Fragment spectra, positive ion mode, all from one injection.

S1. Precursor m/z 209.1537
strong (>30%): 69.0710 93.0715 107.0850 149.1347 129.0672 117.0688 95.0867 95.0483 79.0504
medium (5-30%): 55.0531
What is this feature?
Ion formula C13H21O2+; adduct and structure open. (p = 1.00). RT = 18.2 min.
Peak formulas, by exact mass: 55.0531: C4H7+; 69.0710: C5H9+; 93.0715: C7H9+; 95.0483: C6H7O+; 95.0867: C7H11+; 107.0850: C8H11+

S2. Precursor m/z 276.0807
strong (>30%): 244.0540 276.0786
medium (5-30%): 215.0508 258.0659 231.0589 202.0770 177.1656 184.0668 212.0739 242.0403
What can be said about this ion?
[M+H]+ of C13H13N3O2S. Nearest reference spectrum Collismycin A, COc1cc(-c2ccccn2)nc(C=NO)c1SC; the fit is partial, so an isomer is as likely. Belongs to Pyridines and derivatives. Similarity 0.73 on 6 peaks. RT = 18.2 min.
Peak formulas, by exact mass: 231.0589: C12H11N2OS+; 242.0403: C12H8N3OS+; 244.0540: C12H10N3OS+; 276.0786: C13H14N3O2S+ (precursor)

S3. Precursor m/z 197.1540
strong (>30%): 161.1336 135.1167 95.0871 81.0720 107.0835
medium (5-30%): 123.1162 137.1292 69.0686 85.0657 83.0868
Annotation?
Ion formula C12H21O2+; adduct and structure open. (p = 1.00). RT = 18.2 min.
Peak formulas, by exact mass: 69.0686: C5H9+; 83.0868: C6H11+; 85.0657: C5H9O+; 95.0871: C7H11+; 107.0835: C8H11+; 123.1162: C9H15+; 135.1167: C10H15+; 161.1336: C12H17+

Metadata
Organism or sample type: Nocardia sp.
Instrument: 6530A Q-TOF LC/MS
This injection: latitude and longitude as deposited: 26.59 N, 102.03 W; strain: CC227C
Project: Mexican Actinobacterial Isolates
